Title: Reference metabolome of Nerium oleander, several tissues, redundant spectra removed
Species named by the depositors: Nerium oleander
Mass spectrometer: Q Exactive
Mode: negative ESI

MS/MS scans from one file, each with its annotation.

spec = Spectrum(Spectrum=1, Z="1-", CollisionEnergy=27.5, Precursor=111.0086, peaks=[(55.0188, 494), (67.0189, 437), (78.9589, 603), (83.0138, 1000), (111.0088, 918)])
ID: Likely formula C5H4O3 ([M-H]-, ion C5H3O3-).
Peak assignments: 55.0188 = C3H3O- (C2O2 lost) | 67.0189 = C4H3O- (CO2 lost) | 83.0138 = C4H3O2- (CO lost) | 111.0088 = precursor
Candidates for C5H4O3 [M-H]-, with the chance of each: O=C1C=CC(=CO)O1 (in silico) (0.14) | 3-hydroxy-2H-pyran-2-one, O=c1occcc1O (0.08) | Citraconic anhydride, CC1=CC(=O)OC1=O (0.05) | none of these (0.73)

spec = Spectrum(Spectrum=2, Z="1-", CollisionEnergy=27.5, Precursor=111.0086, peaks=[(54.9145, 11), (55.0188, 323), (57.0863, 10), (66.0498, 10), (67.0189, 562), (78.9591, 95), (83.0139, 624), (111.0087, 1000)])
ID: Likely formula C5H4O3 ([M-H]-, ion C5H3O3-).
Peak assignments: 55.0188 = C3H3O- (C2O2 lost) | 67.0189 = C4H3O- (CO2 lost) | 83.0139 = C4H3O2- (CO lost) | 111.0087 = precursor
Candidates for C5H4O3 [M-H]-, with the chance of each: 3-hydroxy-2H-pyran-2-one, O=c1occcc1O (0.30) | 5-hydroxyfuran-2-carbaldehyde, O=Cc1ccc(O)o1 (0.11) | 3-hydroxyfuran-2-carbaldehyde, O=Cc1occc1O (0.06) | 5-hydroxypyran-2-one, O=c1ccc(O)co1 (0.05) | 5-hydroxycyclopent-3-ene-1,2-dione, O=C1C=CC(O)C1=O (in silico) (0.03) | none of these (0.45)

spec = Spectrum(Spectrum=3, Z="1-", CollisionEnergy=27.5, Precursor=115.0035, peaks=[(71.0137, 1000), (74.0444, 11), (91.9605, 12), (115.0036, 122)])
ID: Likely formula C4H4O4 ([M-H]-, ion C4H3O4-).
Peak assignments: 71.0137 = C3H3O2- (CO2 lost) | 115.0036 = precursor
Candidates for C4H4O4 [M-H]-, with the chance of each: Fumaric acid, O=C(O)C=CC(=O)O (0.48) | 2-methyl-3-oxooxirane-2-carboxylic acid, CC1(C(=O)O)OC1=O (0.06) | 3-hydroxy-4-oxobut-2-enoic acid, O=CC(O)=CC(=O)O (0.05) | none of these (0.41)

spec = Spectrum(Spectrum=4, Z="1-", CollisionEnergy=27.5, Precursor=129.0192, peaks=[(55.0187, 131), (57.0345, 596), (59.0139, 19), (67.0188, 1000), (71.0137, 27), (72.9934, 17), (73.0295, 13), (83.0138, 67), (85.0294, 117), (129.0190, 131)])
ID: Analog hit: shikimic acid | O=C(O)C1=CC(O)C(O)C(O)C1 | [M-H-H2O]- | delta -26.0157 | -C2H2. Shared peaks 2, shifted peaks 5. That gives C5H5O4-. The formula is firmer than the structure.
Peak assignments: 55.0187 = C3H3O- (C2H2O3 lost) | 57.0345 = C3H5O- (C2O3 lost) | 59.0139 = C2H3O2- (C3H2O2 lost) | 67.0188 = C4H3O- (CH2O3 lost) | 71.0137 = C3H3O2- (C2H2O2 lost) | 83.0138 = C4H3O2- (CH2O2 lost) | 85.0294 = C4H5O2- (CO2 lost) | 129.0190 = precursor

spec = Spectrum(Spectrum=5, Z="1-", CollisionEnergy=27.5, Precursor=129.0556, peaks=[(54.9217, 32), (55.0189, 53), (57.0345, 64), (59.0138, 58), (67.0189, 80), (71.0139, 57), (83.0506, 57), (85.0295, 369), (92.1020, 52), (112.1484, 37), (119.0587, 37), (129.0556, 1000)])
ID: Composition C6H9O3-; not identified further.
Peak assignments: 55.0189 = C3H3O- (C3H6O2 lost) | 57.0345 = C3H5O- (C3H4O2 lost) | 59.0138 = C2H3O2- (C4H6O lost) | 67.0189 = C4H3O- (C2H6O2 lost) | 71.0139 = C3H3O2- (C3H6O lost) | 83.0506 = C5H7O- (CH2O2 lost) | 85.0295 = C4H5O2- (C2H4O lost) | 129.0556 = precursor

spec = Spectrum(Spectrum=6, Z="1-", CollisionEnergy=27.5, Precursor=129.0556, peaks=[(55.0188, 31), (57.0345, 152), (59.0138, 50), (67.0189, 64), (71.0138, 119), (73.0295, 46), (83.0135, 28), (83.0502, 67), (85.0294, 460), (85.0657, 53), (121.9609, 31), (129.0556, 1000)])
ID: Composition C6H9O3-; not identified further.
Peak assignments: 55.0188 = C3H3O- (C3H6O2 lost) | 57.0345 = C3H5O- (C3H4O2 lost) | 59.0138 = C2H3O2- (C4H6O lost) | 67.0189 = C4H3O- (C2H6O2 lost) | 71.0138 = C3H3O2- (C3H6O lost) | 73.0295 = C3H5O2- (C3H4O lost) | 83.0135 = C4H3O2- (C2H6O lost) | 83.0502 = C5H7O- (CH2O2 lost) | 85.0294 = C4H5O2- (C2H4O lost) | 85.0657 = C5H9O- (CO2 lost) | 129.0556 = precursor

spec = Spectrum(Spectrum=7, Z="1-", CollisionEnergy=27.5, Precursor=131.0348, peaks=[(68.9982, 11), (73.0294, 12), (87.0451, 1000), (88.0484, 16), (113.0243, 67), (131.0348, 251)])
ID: Likely formula C5H8O4 ([M-H]-, ion C5H7O4-). Class: Fatty Acyls.
Peak assignments: 87.0451 = C4H7O2- (CO2 lost) | 113.0243 = C5H5O3- (H2O lost) | 131.0348 = precursor
Candidates for C5H8O4 [M-H]-, with the chance of each: Methylsuccinic acid, CC(CC(=O)O)C(=O)O (0.33) | Glutaric acid, O=C(O)CCCC(=O)O (0.16) | none of these (0.51)

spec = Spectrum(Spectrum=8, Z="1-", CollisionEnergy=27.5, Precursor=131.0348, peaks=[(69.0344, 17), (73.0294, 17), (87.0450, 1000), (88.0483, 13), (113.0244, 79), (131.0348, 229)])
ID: Likely formula C5H8O4 ([M-H]-, ion C5H7O4-). Class: Fatty Acyls.
Peak assignments: 87.0450 = C4H7O2- (CO2 lost) | 113.0244 = C5H5O3- (H2O lost) | 131.0348 = precursor
Candidates for C5H8O4 [M-H]-, with the chance of each: Methylsuccinic acid, CC(CC(=O)O)C(=O)O (0.33) | Glutaric acid, O=C(O)CCCC(=O)O (0.16) | none of these (0.51)

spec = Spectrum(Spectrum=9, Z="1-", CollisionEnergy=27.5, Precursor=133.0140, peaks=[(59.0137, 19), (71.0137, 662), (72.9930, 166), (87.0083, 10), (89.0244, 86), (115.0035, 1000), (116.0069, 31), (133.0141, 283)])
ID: Composition C4H5O5-; not identified further. Class: Hydroxy acids and derivatives.
Peak assignments: 71.0137 = C3H3O2- (CH2O3 lost) | 72.9930 = C2HO3- (C2H4O2 lost) | 89.0244 = C3H5O3- (CO2 lost) | 115.0035 = C4H3O4- (H2O lost) | 133.0141 = precursor

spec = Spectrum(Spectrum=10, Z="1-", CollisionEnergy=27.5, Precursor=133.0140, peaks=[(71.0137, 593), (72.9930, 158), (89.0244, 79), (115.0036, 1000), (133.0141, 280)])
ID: Composition C4H5O5-; not identified further. Class: Hydroxy acids and derivatives.
Peak assignments: 71.0137 = C3H3O2- (CH2O3 lost) | 72.9930 = C2HO3- (C2H4O2 lost) | 89.0244 = C3H5O3- (CO2 lost) | 115.0036 = C4H3O4- (H2O lost) | 133.0141 = precursor

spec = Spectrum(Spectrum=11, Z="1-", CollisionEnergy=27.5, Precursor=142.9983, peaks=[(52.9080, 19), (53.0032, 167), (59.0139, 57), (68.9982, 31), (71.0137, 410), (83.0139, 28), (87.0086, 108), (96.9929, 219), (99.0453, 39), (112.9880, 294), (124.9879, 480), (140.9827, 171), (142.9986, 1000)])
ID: Composition C5H3O5-; not identified further.
Peak assignments: 53.0032 = C3HO- (C2H2O4 lost) | 59.0139 = C2H3O2- (C3O3 lost) | 68.9982 = C3HO2- (C2H2O3 lost) | 71.0137 = C3H3O2- (C2O3 lost) | 87.0086 = C3H3O3- (C2O2 lost) | 96.9929 = C4HO3- (CH2O2 lost) | 112.9880 = C4HO4- (CH2O lost) | 142.9986 = precursor

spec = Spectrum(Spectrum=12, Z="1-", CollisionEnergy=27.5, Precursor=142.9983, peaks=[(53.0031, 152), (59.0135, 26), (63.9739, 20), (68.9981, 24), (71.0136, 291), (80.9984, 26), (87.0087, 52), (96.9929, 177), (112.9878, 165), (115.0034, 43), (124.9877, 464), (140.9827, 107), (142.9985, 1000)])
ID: Composition C5H3O5-; not identified further.
Peak assignments: 53.0031 = C3HO- (C2H2O4 lost) | 59.0135 = C2H3O2- (C3O3 lost) | 68.9981 = C3HO2- (C2H2O3 lost) | 71.0136 = C3H3O2- (C2O3 lost) | 80.9984 = C4HO2- (CH2O3 lost) | 87.0087 = C3H3O3- (C2O2 lost) | 96.9929 = C4HO3- (CH2O2 lost) | 112.9878 = C4HO4- (CH2O lost) | 115.0034 = C4H3O4- (CO lost) | 142.9985 = precursor
